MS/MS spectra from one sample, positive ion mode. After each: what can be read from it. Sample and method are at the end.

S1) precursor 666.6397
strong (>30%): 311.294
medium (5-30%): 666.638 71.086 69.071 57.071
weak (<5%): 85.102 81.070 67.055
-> The ion is C42H84NO4+. Class: Fatty Acyls. Estimated probability 0.99. tR 611 s.
Peak assignments: m/z 57.071 C4H9+; m/z 69.071 C5H9+; m/z 71.086 C5H11+; m/z 311.294 C20H39O2+; m/z 666.638 C42H84NO4+ (precursor)

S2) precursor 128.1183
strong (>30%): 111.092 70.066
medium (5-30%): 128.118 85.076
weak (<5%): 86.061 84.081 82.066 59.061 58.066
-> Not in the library, but it fragments like 1-Methylhistamine (Cn1cnc(CCN)c1) offset by +2.0157 = +H2. (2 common, 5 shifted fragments) Likely C6H13N3, observed as [M+H]+. The scaffold is a hypothesis. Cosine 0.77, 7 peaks. tR 613 s.
Peak assignments: m/z 58.066 C3H8N+ (loss of C3H6N2); m/z 70.066 C4H8N+ (loss of C2H6N2); m/z 82.066 C5H8N+ (loss of CH6N2); m/z 84.081 C5H10N+ (loss of CH4N2); m/z 111.092 C6H11N2+ (loss of NH3); m/z 128.118 C6H14N3+ (precursor)

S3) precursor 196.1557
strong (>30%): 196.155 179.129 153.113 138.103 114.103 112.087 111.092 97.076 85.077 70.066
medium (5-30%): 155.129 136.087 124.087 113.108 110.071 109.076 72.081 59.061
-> The ion is C9H18N5+. Estimated probability 0.98. tR 614 s.
Peak assignments: m/z 59.061 C2H7N2+; m/z 70.066 C4H8N+; m/z 72.081 C4H10N+; m/z 85.077 C4H9N2+; m/z 97.076 C5H9N2+ (loss of C4H9N3); m/z 109.076 C6H9N2+ (loss of C3H9N3); m/z 110.071 C5H8N3+ (loss of C4H10N2); m/z 111.092 C6H11N2+ (loss of C3H7N3); m/z 112.087 C5H10N3+ (loss of C4H8N2); m/z 113.108 C6H13N2+ (loss of C3H5N3); m/z 114.103 C5H12N3+ (loss of C4H6N2); m/z 124.087 C6H10N3+ (loss of C3H8N2); m/z 136.087 C7H10N3+ (loss of C2H8N2); m/z 138.103 C7H12N3+ (loss of C2H6N2); m/z 153.113 C7H13N4+ (loss of C2H5N); m/z 155.129 C7H15N4+ (loss of C2H3N); m/z 179.129 C9H15N4+ (loss of NH3); m/z 196.155 C9H18N5+ (precursor)

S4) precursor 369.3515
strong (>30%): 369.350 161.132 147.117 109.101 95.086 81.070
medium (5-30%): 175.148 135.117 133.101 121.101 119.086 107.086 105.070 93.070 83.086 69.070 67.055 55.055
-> Not annotated. tR 614 s.

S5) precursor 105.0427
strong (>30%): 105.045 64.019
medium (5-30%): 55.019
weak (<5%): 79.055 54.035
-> The ion is C6H5N2+. Estimated probability 0.91. tR 615 s.
Peak assignments: m/z 64.019 C4H2N+ (loss of C2H3N); m/z 105.045 C6H5N2+ (precursor)

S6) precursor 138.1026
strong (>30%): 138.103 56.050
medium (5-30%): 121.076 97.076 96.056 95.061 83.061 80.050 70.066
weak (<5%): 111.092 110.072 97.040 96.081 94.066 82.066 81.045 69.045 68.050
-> The ion is C7H12N3+. Estimated probability 1.00. tR 615 s.
Peak assignments: m/z 56.050 C3H6N+ (loss of C4H6N2); m/z 68.050 C4H6N+ (loss of C3H6N2); m/z 69.045 C3H5N2+ (loss of C4H7N); m/z 70.066 C4H8N+ (loss of C3H4N2); m/z 80.050 C5H6N+ (loss of C2H6N2); m/z 81.045 C4H5N2+ (loss of C3H7N); m/z 82.066 C5H8N+ (loss of C2H4N2); m/z 83.061 C4H7N2+ (loss of C3H5N); m/z 94.066 C6H8N+ (loss of CH4N2); m/z 95.061 C5H7N2+ (loss of C2H5N); m/z 96.056 C4H6N3+ (loss of C3H6); m/z 96.081 C6H10N+ (loss of CH2N2); m/z 97.076 C5H9N2+ (loss of C2H3N); m/z 110.072 C5H8N3+ (loss of C2H4); m/z 111.092 C6H11N2+ (loss of HCN); m/z 121.076 C7H9N2+ (loss of NH3); m/z 138.103 C7H12N3+ (precursor)

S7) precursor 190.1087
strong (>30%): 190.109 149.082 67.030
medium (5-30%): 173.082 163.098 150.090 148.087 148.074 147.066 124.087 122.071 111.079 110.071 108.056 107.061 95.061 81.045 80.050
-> The ion is C9H12N5+. Estimated probability 0.99. tR 616 s.
Peak assignments: m/z 67.030 C3H3N2+; m/z 80.050 C5H6N+; m/z 81.045 C4H5N2+; m/z 95.061 C5H7N2+ (loss of C4H5N3); m/z 107.061 C6H7N2+ (loss of C3H5N3); m/z 108.056 C5H6N3+ (loss of C4H6N2); m/z 110.071 C5H8N3+ (loss of C4H4N2); m/z 122.071 C6H8N3+ (loss of C3H4N2); m/z 124.087 C6H10N3+ (loss of C3H2N2); m/z 147.066 C7H7N4+ (loss of C2H5N); m/z 148.074 C7H8N4+•; m/z 148.087 C8H10N3+ (loss of CH2N2); m/z 149.082 C7H9N4+ (loss of C2H3N); m/z 150.090 C7H10N4+•; m/z 163.098 C8H11N4+ (loss of HCN); m/z 173.082 C9H9N4+ (loss of NH3); m/z 190.109 C9H12N5+ (precursor)

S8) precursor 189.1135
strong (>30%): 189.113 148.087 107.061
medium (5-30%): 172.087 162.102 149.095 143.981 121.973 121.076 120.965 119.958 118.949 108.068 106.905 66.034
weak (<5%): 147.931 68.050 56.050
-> The ion is C10H13N4+. Estimated probability 1.00. tR 620 s.
Peak assignments: m/z 56.050 C3H6N+; m/z 66.034 C4H4N+; m/z 68.050 C4H6N+; m/z 107.061 C6H7N2+ (loss of C4H6N2); m/z 121.076 C7H9N2+ (loss of C3H4N2); m/z 148.087 C8H10N3+ (loss of C2H3N); m/z 162.102 C9H12N3+ (loss of HCN); m/z 172.087 C10H10N3+ (loss of NH3); m/z 189.113 C10H13N4+ (precursor)

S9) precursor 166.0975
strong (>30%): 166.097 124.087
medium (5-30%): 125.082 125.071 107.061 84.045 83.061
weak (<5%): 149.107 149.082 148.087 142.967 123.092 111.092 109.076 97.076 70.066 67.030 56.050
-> Ion C8H12N3O+, likely [M+H]+ of C8H11N3O; structure open. Estimated probability 0.87. tR 620 s.
Peak assignments: m/z 83.061 C4H7N2+ (loss of C4H5NO); m/z 84.045 C4H6NO+ (loss of C4H6N2); m/z 107.061 C6H7N2+ (loss of C2H5NO); m/z 123.092 C7H11N2+ (loss of HNCO); m/z 124.087 C6H10N3+ (loss of C2H2O); m/z 125.071 C6H9N2O+ (loss of C2H3N); m/z 148.087 C8H10N3+ (loss of H2O); m/z 166.097 C8H12N3O+ (precursor)
Possible structures for C8H11N3O [M+H]+ (probability): N-(2,5-dimethylpyrimidin-4-yl)acetamide, CC(=O)Nc1nc(C)ncc1C (in silico) 0.09; CC(=O)Nc1cnc(C)nc1C (in silico) 0.04; CC(=O)Nc1nc(C)cnc1C (in silico) 0.04; none of these 0.83

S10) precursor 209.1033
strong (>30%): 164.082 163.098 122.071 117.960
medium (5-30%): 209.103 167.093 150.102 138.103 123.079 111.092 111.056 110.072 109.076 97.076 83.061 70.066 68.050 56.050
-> The ion is C9H13N4O2+. Estimated probability 0.99. tR 620 s.
Peak assignments: m/z 56.050 C3H6N+; m/z 68.050 C4H6N+; m/z 70.066 C4H8N+; m/z 83.061 C4H7N2+; m/z 97.076 C5H9N2+; m/z 109.076 C6H9N2+; m/z 110.072 C5H8N3+ (loss of C4H5NO2); m/z 111.056 C5H7N2O+ (loss of C4H6N2O); m/z 111.092 C6H11N2+ (loss of C3H2N2O2); m/z 122.071 C6H8N3+ (loss of C3H5NO2); m/z 123.079 C6H9N3+•; m/z 138.103 C7H12N3+ (loss of C2HNO2); m/z 150.102 C8H12N3+ (loss of CHNO2); m/z 163.098 C8H11N4+ (loss of CH2O2); m/z 164.082 C8H10N3O+ (loss of CH3NO); m/z 167.093 C7H11N4O+ (loss of C2H2O); m/z 209.103 C9H13N4O2+ (precursor)
Possible structures for C9H14N4O3 [M+H-H2O]+ (probability): Carnosine, NCCC(=O)NC(Cc1cnc[nH]1)C(=O)O 0.22; none of these 0.78

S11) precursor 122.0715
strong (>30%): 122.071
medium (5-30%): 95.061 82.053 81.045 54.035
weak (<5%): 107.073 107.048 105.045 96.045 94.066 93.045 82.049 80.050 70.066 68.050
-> The ion is C6H8N3+. Estimated probability 1.00. tR 620 s.
Peak assignments: m/z 54.035 C3H4N+ (loss of C3H4N2); m/z 68.050 C4H6N+ (loss of C2H2N2); m/z 81.045 C4H5N2+ (loss of C2H3N); m/z 95.061 C5H7N2+ (loss of HCN); m/z 105.045 C6H5N2+ (loss of NH3); m/z 122.071 C6H8N3+ (precursor)

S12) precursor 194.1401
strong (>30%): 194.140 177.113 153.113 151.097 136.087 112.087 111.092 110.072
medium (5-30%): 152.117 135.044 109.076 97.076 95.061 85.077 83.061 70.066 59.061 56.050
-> Best ion formula, uncertain: C9H16N5+. Estimated probability 0.83. tR 622 s.
Peak assignments: m/z 56.050 C3H6N+; m/z 59.061 C2H7N2+; m/z 70.066 C4H8N+; m/z 83.061 C4H7N2+; m/z 85.077 C4H9N2+; m/z 95.061 C5H7N2+ (loss of C4H9N3); m/z 97.076 C5H9N2+ (loss of C4H7N3); m/z 109.076 C6H9N2+ (loss of C3H7N3); m/z 110.072 C5H8N3+ (loss of C4H8N2); m/z 111.092 C6H11N2+ (loss of C3H5N3); m/z 112.087 C5H10N3+ (loss of C4H6N2); m/z 136.087 C7H10N3+ (loss of C2H6N2); m/z 151.097 C7H11N4+ (loss of C2H5N); m/z 153.113 C7H13N4+ (loss of C2H3N); m/z 194.140 C9H16N5+ (precursor)

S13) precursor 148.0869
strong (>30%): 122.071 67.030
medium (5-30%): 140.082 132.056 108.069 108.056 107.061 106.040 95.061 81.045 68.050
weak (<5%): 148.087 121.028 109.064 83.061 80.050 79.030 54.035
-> Best ion formula, uncertain: C8H10N3+. Estimated probability 0.61. tR 624 s.
Peak assignments: m/z 54.035 C3H4N+ (loss of C5H6N2); m/z 67.030 C3H3N2+ (loss of C5H7N); m/z 68.050 C4H6N+ (loss of C4H4N2); m/z 79.030 C4H3N2+ (loss of C4H7N); m/z 80.050 C5H6N+ (loss of C3H4N2); m/z 81.045 C4H5N2+ (loss of C4H5N); m/z 95.061 C5H7N2+ (loss of C3H3N); m/z 106.040 C5H4N3+ (loss of C3H6); m/z 107.061 C6H7N2+ (loss of C2H3N); m/z 108.056 C5H6N3+ (loss of C3H4); m/z 108.069 C6H8N2+•; m/z 122.071 C6H8N3+ (loss of C2H2); m/z 132.056 C7H6N3+ (loss of CH4); m/z 148.087 C8H10N3+ (precursor)

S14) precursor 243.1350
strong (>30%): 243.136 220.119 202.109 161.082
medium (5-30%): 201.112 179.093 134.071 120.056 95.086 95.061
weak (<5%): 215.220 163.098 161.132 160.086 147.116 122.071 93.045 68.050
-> The ion is C12H15N6+. Another ion of the same compound would help confirm this. Estimated probability 0.97. tR 625 s.
Peak assignments: m/z 95.061 C5H7N2+; m/z 95.086 C7H11+; m/z 120.056 C6H6N3+; m/z 134.071 C7H8N3+; m/z 161.082 C8H9N4+ (loss of C4H6N2); m/z 202.109 C10H12N5+ (loss of C2H3N); m/z 243.136 C12H15N6+ (precursor)

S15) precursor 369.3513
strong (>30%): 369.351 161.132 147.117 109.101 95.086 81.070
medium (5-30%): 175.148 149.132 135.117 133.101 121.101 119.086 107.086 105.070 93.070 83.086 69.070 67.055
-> The ion is C27H45+. Class: Steroids and steroid derivatives. Estimated probability 1.00. tR 625 s.
Peak assignments: m/z 67.055 C5H7+; m/z 69.070 C5H9+; m/z 81.070 C6H9+; m/z 83.086 C6H11+; m/z 93.070 C7H9+; m/z 95.086 C7H11+; m/z 105.070 C8H9+; m/z 107.086 C8H11+; m/z 109.101 C8H13+; m/z 119.086 C9H11+; m/z 121.101 C9H13+; m/z 133.101 C10H13+; m/z 135.117 C10H15+; m/z 147.117 C11H15+; m/z 149.132 C11H17+; m/z 161.132 C12H17+; m/z 175.148 C13H19+; m/z 369.351 C27H45+ (precursor)

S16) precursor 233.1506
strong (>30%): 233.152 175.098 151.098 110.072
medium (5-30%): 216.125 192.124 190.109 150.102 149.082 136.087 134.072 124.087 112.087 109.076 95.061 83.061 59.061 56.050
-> The ion is C11H17N6+. Another ion of the same compound would help confirm this. Estimated probability 0.98. tR 625 s.
Peak assignments: m/z 56.050 C3H6N+; m/z 59.061 C2H7N2+; m/z 83.061 C4H7N2+; m/z 95.061 C5H7N2+; m/z 109.076 C6H9N2+; m/z 110.072 C5H8N3+; m/z 112.087 C5H10N3+; m/z 124.087 C6H10N3+; m/z 134.072 C7H8N3+ (loss of C4H9N3); m/z 136.087 C7H10N3+ (loss of C4H7N3); m/z 149.082 C7H9N4+ (loss of C4H8N2); m/z 150.102 C8H12N3+ (loss of C3H5N3); m/z 151.098 C7H11N4+ (loss of C4H6N2); m/z 175.098 C9H11N4+ (loss of C2H6N2); m/z 190.109 C9H12N5+ (loss of C2H5N); m/z 192.124 C9H14N5+ (loss of C2H3N); m/z 216.125 C11H14N5+ (loss of NH3); m/z 233.152 C11H17N6+ (precursor)

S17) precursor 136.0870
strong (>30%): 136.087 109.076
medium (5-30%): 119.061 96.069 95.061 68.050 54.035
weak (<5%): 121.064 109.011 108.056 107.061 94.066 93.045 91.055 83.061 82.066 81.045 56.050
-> The ion is C7H10N3+. Estimated probability 1.00. tR 626 s.
Peak assignments: m/z 54.035 C3H4N+ (loss of C4H6N2); m/z 56.050 C3H6N+ (loss of C4H4N2); m/z 68.050 C4H6N+ (loss of C3H4N2); m/z 81.045 C4H5N2+ (loss of C3H5N); m/z 82.066 C5H8N+ (loss of C2H2N2); m/z 83.061 C4H7N2+ (loss of C3H3N); m/z 93.045 C5H5N2+ (loss of C2H5N); m/z 95.061 C5H7N2+ (loss of C2H3N); m/z 107.061 C6H7N2+ (loss of CH3N); m/z 108.056 C5H6N3+ (loss of C2H4); m/z 109.076 C6H9N2+ (loss of HCN); m/z 119.061 C7H7N2+ (loss of NH3); m/z 136.087 C7H10N3+ (precursor)

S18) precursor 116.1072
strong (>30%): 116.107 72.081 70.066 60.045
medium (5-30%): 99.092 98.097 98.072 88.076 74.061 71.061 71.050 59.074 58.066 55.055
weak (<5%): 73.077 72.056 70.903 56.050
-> The ion is C6H14NO+. Estimated probability 1.00. tR 627 s.
Peak assignments: m/z 55.055 C4H7+ (loss of C2H7NO); m/z 58.066 C3H8N+ (loss of C3H6O); m/z 60.045 C2H6NO+ (loss of C4H8); m/z 70.066 C4H8N+ (loss of C2H6O); m/z 71.050 C4H7O+ (loss of C2H7N); m/z 72.081 C4H10N+ (loss of C2H4O); m/z 74.061 C3H8NO+ (loss of C3H6); m/z 88.076 C4H10NO+ (loss of C2H4); m/z 98.097 C6H12N+ (loss of H2O); m/z 116.107 C6H14NO+ (precursor)

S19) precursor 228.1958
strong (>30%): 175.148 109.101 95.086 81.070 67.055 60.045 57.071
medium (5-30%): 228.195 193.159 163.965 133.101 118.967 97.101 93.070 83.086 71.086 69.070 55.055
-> The ion is C13H26NO2+. Estimated probability 0.96. tR 628 s.
Peak assignments: m/z 55.055 C4H7+; m/z 57.071 C4H9+; m/z 60.045 C2H6NO+; m/z 67.055 C5H7+; m/z 69.070 C5H9+; m/z 71.086 C5H11+; m/z 81.070 C6H9+; m/z 83.086 C6H11+; m/z 93.070 C7H9+; m/z 95.086 C7H11+; m/z 97.101 C7H13+; m/z 109.101 C8H13+; m/z 133.101 C10H13+ (loss of C3H13NO2); m/z 175.148 C13H19+ (loss of 2 H2O + NH3); m/z 193.159 C13H21O+ (loss of H2O + NH3); m/z 228.195 C13H26NO2+ (precursor)

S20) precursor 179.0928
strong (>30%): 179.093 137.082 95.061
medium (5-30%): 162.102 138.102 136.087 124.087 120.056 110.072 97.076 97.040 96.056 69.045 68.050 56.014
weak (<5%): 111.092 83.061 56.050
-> The ion is C8H11N4O+. Estimated probability 0.97. tR 628 s.
Peak assignments: m/z 56.014 C2H2NO+; m/z 56.050 C3H6N+; m/z 68.050 C4H6N+; m/z 69.045 C3H5N2+; m/z 83.061 C4H7N2+ (loss of C4H4N2O); m/z 95.061 C5H7N2+ (loss of C3H4N2O); m/z 96.056 C4H6N3+ (loss of C4H5NO); m/z 97.040 C4H5N2O+ (loss of C4H6N2); m/z 97.076 C5H9N2+ (loss of C3H2N2O); m/z 110.072 C5H8N3+ (loss of C3H3NO); m/z 111.092 C6H11N2+ (loss of C2N2O); m/z 120.056 C6H6N3+ (loss of C2H5NO); m/z 124.087 C6H10N3+ (loss of C2HNO); m/z 136.087 C7H10N3+ (loss of HNCO); m/z 137.082 C6H9N4+ (loss of C2H2O); m/z 179.093 C8H11N4O+ (precursor)

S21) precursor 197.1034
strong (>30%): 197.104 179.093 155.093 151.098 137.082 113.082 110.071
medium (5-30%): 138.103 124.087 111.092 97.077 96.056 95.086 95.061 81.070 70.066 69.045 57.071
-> Best ion formula, uncertain: C8H13N4O2+. Estimated probability 0.77. tR 632 s.
Peak assignments: m/z 57.071 C4H9+; m/z 69.045 C3H5N2+; m/z 70.066 C4H8N+; m/z 81.070 C6H9+; m/z 95.061 C5H7N2+; m/z 96.056 C4H6N3+; m/z 97.077 C5H9N2+; m/z 110.071 C5H8N3+ (loss of C3H5NO2); m/z 111.092 C6H11N2+ (loss of C2H2N2O2); m/z 113.082 C4H9N4+ (loss of C4H4O2); m/z 124.087 C6H10N3+ (loss of C2H3NO2); m/z 137.082 C6H9N4+ (loss of C2H4O2); m/z 138.103 C7H12N3+ (loss of CHNO2); m/z 151.098 C7H11N4+ (loss of CH2O2); m/z 155.093 C6H11N4O+ (loss of C2H2O); m/z 179.093 C8H11N4O+ (loss of H2O); m/z 197.104 C8H13N4O2+ (precursor)

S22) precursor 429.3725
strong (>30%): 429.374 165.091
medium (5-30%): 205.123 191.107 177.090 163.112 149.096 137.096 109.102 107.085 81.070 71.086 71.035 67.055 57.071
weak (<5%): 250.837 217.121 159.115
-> The ion is C29H49O2+. Class: Prenol lipids. Estimated probability 0.98. tR 632 s.
Peak assignments: m/z 57.071 C4H9+; m/z 67.055 C5H7+; m/z 71.086 C5H11+; m/z 81.070 C6H9+; m/z 107.085 C8H11+; m/z 109.102 C8H13+; m/z 137.096 C9H13O+; m/z 149.096 C10H13O+; m/z 163.112 C11H15O+; m/z 165.091 C10H13O2+; m/z 191.107 C12H15O2+; m/z 205.123 C13H17O2+; m/z 429.374 C29H49O2+ (precursor)
Possible structures for C29H48O2 [M+H]+ (probability): Cc1c(C)c2c(c(C)c1O)CCC(C)(C=CCC(C)CCCC(C)CCCC(C)C)O2 0.26; none of these 0.74

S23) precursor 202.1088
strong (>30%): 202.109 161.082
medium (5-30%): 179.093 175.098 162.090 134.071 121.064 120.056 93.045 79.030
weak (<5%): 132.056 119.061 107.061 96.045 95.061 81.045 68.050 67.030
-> The ion is C10H12N5+. Estimated probability 0.99. tR 632 s.
Peak assignments: m/z 68.050 C4H6N+; m/z 79.030 C4H3N2+; m/z 93.045 C5H5N2+; m/z 95.061 C5H7N2+; m/z 120.056 C6H6N3+ (loss of C4H6N2); m/z 134.071 C7H8N3+ (loss of C3H4N2); m/z 161.082 C8H9N4+ (loss of C2H3N); m/z 175.098 C9H11N4+ (loss of HCN); m/z 202.109 C10H12N5+ (precursor)

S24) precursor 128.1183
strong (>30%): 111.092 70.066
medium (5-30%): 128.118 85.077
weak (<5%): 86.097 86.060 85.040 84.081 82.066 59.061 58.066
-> The ion is C6H14N3+. Estimated probability 1.00. tR 635 s.
Peak assignments: m/z 70.066 C4H8N+ (loss of C2H6N2); m/z 85.077 C4H9N2+ (loss of C2H5N); m/z 111.092 C6H11N2+ (loss of NH3); m/z 128.118 C6H14N3+ (precursor)
Possible structures for C6H13N3 [M+H]+ (probability): (2-methyl-1,4,5,6-tetrahydropyrimidin-6-yl)methanamine, CC1=NCCC(CN)N1 0.13; 3-(3-aminopropylamino)propanenitrile, N#CCCNCCCN 0.06; none of these 0.81

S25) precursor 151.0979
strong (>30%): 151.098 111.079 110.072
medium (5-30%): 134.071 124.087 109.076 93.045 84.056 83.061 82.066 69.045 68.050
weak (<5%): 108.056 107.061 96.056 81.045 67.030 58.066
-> The ion is C7H11N4+. Estimated probability 0.99. tR 635 s.
Peak assignments: m/z 67.030 C3H3N2+ (loss of C4H8N2); m/z 68.050 C4H6N+ (loss of C3H5N3); m/z 69.045 C3H5N2+ (loss of C4H6N2); m/z 82.066 C5H8N+ (loss of C2H3N3); m/z 83.061 C4H7N2+ (loss of C3H4N2); m/z 84.056 C3H6N3+ (loss of C4H5N); m/z 93.045 C5H5N2+ (loss of C2H6N2); m/z 109.076 C6H9N2+ (loss of CH2N2); m/z 110.072 C5H8N3+ (loss of C2H3N); m/z 124.087 C6H10N3+ (loss of HCN); m/z 134.071 C7H8N3+ (loss of NH3); m/z 151.098 C7H11N4+ (precursor)

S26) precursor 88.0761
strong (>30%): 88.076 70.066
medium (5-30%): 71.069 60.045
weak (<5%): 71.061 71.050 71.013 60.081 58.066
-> Ion C4H10NO+, likely [M+H]+ of C4H9NO; structure open. Estimated probability 0.97. tR 635 s.
Peak assignments: m/z 58.066 C3H8N+ (loss of CH2O); m/z 60.045 C2H6NO+ (loss of C2H4); m/z 60.081 C3H10N+ (loss of CO); m/z 70.066 C4H8N+ (loss of H2O); m/z 71.050 C4H7O+ (loss of NH3); m/z 88.076 C4H10NO+ (precursor)
Possible structures for C4H9NO [M+H]+ (probability): 2-(1-Aziridinyl)ethanol, OCCN1CC1 0.09; pyrrolidin-3-ol, OC1CCNC1 0.04; none of these 0.87

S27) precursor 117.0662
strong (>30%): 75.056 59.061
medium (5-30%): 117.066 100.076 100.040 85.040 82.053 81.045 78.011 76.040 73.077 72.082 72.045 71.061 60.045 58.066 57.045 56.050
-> Ion C4H9N2O2+, likely [M+H]+ of C4H8N2O2; structure open. Estimated probability 0.92. tR 639 s.
Peak assignments: m/z 56.050 C3H6N+ (loss of CH3NO2); m/z 57.045 C2H5N2+ (loss of C2H4O2); m/z 58.066 C3H8N+ (loss of CHNO2); m/z 59.061 C2H7N2+ (loss of C2H2O2); m/z 60.045 C2H6NO+ (loss of C2H3NO); m/z 71.061 C3H7N2+ (loss of CH2O2); m/z 72.045 C3H6NO+ (loss of CH3NO); m/z 73.077 C3H9N2+ (loss of CO2); m/z 75.056 C2H7N2O+ (loss of C2H2O); m/z 76.040 C2H6NO2+ (loss of C2H3N); m/z 81.045 C4H5N2+ (loss of 2 H2O); m/z 85.040 C3H5N2O+ (loss of CH4O); m/z 100.040 C4H6NO2+ (loss of NH3); m/z 117.066 C4H9N2O2+ (precursor)
Possible structures for C4H8N2O2 [M+H]+ (probability): CC(=O)NNC(C)=O 0.13; N-Acetylglycinamide, CC(=O)NCC(N)=O 0.04; none of these 0.83

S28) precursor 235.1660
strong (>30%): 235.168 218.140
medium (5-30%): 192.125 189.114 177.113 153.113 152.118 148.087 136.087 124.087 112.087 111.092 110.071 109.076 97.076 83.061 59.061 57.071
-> The ion is C11H19N6+. Another ion of the same compound would help confirm this. Estimated probability 0.93. tR 639 s.
Peak assignments: m/z 57.071 C4H9+; m/z 59.061 C2H7N2+; m/z 83.061 C4H7N2+; m/z 97.076 C5H9N2+; m/z 109.076 C6H9N2+; m/z 110.071 C5H8N3+; m/z 111.092 C6H11N2+; m/z 112.087 C5H10N3+; m/z 124.087 C6H10N3+; m/z 136.087 C7H10N3+ (loss of C4H9N3); m/z 148.087 C8H10N3+ (loss of C3H9N3); m/z 152.118 C8H14N3+ (loss of C3H5N3); m/z 153.113 C7H13N4+ (loss of C4H6N2); m/z 189.114 C10H13N4+ (loss of CH6N2); m/z 192.125 C9H14N5+ (loss of C2H5N); m/z 218.140 C11H16N5+ (loss of NH3); m/z 235.168 C11H19N6+ (precursor)

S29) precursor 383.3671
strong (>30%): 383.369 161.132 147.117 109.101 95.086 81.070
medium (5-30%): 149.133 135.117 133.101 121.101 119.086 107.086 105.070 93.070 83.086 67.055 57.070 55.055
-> The ion is C28H47+. Estimated probability 1.00. tR 640 s.
Peak assignments: m/z 55.055 C4H7+; m/z 57.070 C4H9+; m/z 67.055 C5H7+; m/z 81.070 C6H9+; m/z 83.086 C6H11+; m/z 93.070 C7H9+; m/z 95.086 C7H11+; m/z 105.070 C8H9+; m/z 107.086 C8H11+; m/z 109.101 C8H13+; m/z 119.086 C9H11+; m/z 121.101 C9H13+; m/z 133.101 C10H13+; m/z 135.117 C10H15+; m/z 147.117 C11H15+; m/z 149.133 C11H17+; m/z 383.369 C28H47+ (precursor)
Possible structures (probability): Campesterol, CC(C)C(C)CCC(C)C1CCC2C3CC=C4CC(O)CCC4(C)C3CCC12C as [M+H-H2O]+ 0.26; 6alpha-hydroxycampestanol, CC(C)C(C)CCC(C)C1CCC2C3CC(O)C4CC(O)CCC4(C)C3CCC12C as [M+H-2H2O]+ 0.04; none of these 0.70

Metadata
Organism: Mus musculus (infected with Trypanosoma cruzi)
Acquired on: Q Exactive
Study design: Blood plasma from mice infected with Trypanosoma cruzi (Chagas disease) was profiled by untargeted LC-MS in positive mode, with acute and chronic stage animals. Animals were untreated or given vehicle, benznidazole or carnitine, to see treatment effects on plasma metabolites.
This injection: health: acute Chagas disease; treatment: benznidazole; latitude and longitude as deposited: 35.19 N, 97.44 W; material: blood plasma; method: polar C18, positive mode, Q Exactive; extract: methanol (100%)
Study: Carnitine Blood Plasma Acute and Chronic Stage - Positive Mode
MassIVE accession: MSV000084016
